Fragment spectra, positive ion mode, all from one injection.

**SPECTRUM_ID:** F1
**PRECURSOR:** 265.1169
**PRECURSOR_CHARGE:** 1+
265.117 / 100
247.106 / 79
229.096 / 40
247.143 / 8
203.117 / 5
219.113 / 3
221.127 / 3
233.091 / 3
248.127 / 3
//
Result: Ion C13H17N2O4+, likely [M+H]+ of C13H16N2O4; structure open. Confidence 0.73. RT 156 s.
Peaks:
203.117 C12H15N2O+ loss of CH2O3
229.096 C13H13N2O2+ loss of 2 H2O
247.106 C13H15N2O3+ loss of H2O
265.117 C13H17N2O4+ precursor

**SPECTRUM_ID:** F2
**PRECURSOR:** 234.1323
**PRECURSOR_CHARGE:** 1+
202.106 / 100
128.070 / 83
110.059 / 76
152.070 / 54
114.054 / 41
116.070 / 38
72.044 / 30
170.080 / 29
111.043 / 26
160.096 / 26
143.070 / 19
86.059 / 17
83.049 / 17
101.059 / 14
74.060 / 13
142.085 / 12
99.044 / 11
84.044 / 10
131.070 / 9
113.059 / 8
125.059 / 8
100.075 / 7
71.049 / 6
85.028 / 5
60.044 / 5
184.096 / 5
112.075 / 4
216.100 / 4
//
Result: Composition C10H20NO5+; not identified further. Likely class: Organooxygen compounds. Confidence 1.00. RT 157 s.
Peaks:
60.044 C2H6NO+
71.049 C4H7O+
72.044 C3H6NO+
74.060 C3H8NO+
83.049 C5H7O+
84.044 C4H6NO+
85.028 C4H5O2+
86.059 C4H8NO+
99.044 C5H7O2+
100.075 C5H10NO+
101.059 C5H9O2+
110.059 C6H8NO+
111.043 C6H7O2+
112.075 C6H10NO+
113.059 C6H9O2+
114.054 C5H8NO2+
116.070 C5H10NO2+
125.059 C7H9O2+
128.070 C6H10NO2+
131.070 C6H11O3+
142.085 C7H12NO2+ loss of C3H8O3
143.070 C7H11O3+ loss of C3H9NO2
152.070 C8H10NO2+ loss of C2H10O3
160.096 C7H14NO3+ loss of C3H6O2
170.080 C8H12NO3+ loss of C2H8O2
184.096 C9H14NO3+ loss of CH6O2
202.106 C9H16NO4+ loss of CH4O

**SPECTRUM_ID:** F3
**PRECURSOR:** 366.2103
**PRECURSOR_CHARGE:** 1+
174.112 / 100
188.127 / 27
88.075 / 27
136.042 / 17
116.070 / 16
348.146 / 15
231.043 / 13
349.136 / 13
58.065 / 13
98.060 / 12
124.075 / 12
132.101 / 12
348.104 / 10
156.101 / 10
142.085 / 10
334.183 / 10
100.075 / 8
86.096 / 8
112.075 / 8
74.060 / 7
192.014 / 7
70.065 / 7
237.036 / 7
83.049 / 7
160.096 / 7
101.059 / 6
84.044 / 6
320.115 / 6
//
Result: Ion C16H32NO8+, likely [M+H]+ of C16H31NO8; structure open. Likely class: Organooxygen compounds. Confidence 0.94. RT 158 s.
Peaks:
58.065 C3H8N+
70.065 C4H8N+
74.060 C3H8NO+
83.049 C5H7O+
84.044 C4H6NO+
86.096 C5H12N+
88.075 C4H10NO+
98.060 C5H8NO+
100.075 C5H10NO+
101.059 C5H9O2+
112.075 C6H10NO+
116.070 C5H10NO2+
124.075 C7H10NO+
132.101 C6H14NO2+
142.085 C7H12NO2+
156.101 C8H14NO2+
160.096 C7H14NO3+
174.112 C8H16NO3+
188.127 C9H18NO3+
334.183 C15H28NO7+ loss of CH4O

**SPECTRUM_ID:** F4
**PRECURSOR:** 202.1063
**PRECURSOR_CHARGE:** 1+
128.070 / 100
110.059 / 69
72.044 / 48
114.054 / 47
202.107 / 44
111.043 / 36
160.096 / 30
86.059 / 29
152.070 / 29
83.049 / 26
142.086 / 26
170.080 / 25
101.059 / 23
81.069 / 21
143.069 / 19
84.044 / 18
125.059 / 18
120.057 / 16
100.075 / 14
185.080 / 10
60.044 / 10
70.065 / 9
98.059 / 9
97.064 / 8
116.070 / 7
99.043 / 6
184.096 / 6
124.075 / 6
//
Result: Composition C9H16NO4+; not identified further. May be an in-source fragment. Confidence 1.00. RT 159 s.
Peaks:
60.044 C2H6NO+
70.065 C4H8N+
72.044 C3H6NO+
81.069 C6H9+
83.049 C5H7O+
84.044 C4H6NO+
86.059 C4H8NO+
97.064 C6H9O+
98.059 C5H8NO+
99.043 C5H7O2+
100.075 C5H10NO+
101.059 C5H9O2+
110.059 C6H8NO+ loss of C3H8O3
111.043 C6H7O2+ loss of C3H9NO2
114.054 C5H8NO2+ loss of C4H8O2
116.070 C5H10NO2+ loss of C4H6O2
120.057 C8H8O+•
124.075 C7H10NO+ loss of C2H6O3
125.059 C7H9O2+ loss of C2H7NO2
128.070 C6H10NO2+ loss of C3H6O2
142.086 C7H12NO2+ loss of C2H4O2
143.069 C7H11O3+ loss of C2H5NO
152.070 C8H10NO2+ loss of CH6O2
160.096 C7H14NO3+ loss of C2H2O
170.080 C8H12NO3+ loss of CH4O
184.096 C9H14NO3+ loss of H2O
185.080 C9H13O4+ loss of NH3
202.107 C9H16NO4+ precursor

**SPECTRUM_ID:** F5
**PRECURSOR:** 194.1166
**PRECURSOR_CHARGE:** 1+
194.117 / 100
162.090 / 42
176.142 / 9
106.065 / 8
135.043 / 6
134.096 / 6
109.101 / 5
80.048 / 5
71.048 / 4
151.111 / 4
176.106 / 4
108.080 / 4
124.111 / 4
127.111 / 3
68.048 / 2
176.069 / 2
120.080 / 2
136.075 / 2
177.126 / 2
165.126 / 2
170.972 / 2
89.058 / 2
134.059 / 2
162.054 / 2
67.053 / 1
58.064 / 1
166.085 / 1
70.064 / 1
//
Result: Composition C11H16NO2+; not identified further. Confidence 0.99. RT 157 s.
Peaks:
68.048 C4H6N+
71.048 C4H7O+
80.048 C5H6N+
106.065 C7H8N+ loss of C4H8O2
108.080 C7H10N+ loss of C4H6O2
109.101 C8H13+ loss of C3H3NO2
120.080 C8H10N+ loss of C3H6O2
124.111 C8H14N+ loss of C3H2O2
127.111 C8H15O+ loss of C3HNO
134.096 C9H12N+ loss of C2H4O2
135.043 C8H7O2+ loss of C3H9N
136.075 C8H10NO+ loss of C3H6O
151.111 C10H15O+ loss of HNCO
162.090 C10H12NO+ loss of CH4O
176.106 C11H14NO+ loss of H2O
194.117 C11H16NO2+ precursor

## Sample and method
Listed for the study as a whole: environmental samples, Synechococcus
Acquired on: Q Exactive Plus
Preparation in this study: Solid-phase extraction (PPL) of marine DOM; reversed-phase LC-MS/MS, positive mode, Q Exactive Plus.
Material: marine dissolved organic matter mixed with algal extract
Method: positive mode MS2, Q Exactive Plus
Dataset: DOM Inter-Laboratory-LCMS-2021-Lab030
Keywords: DOM, Interlab study
Accession: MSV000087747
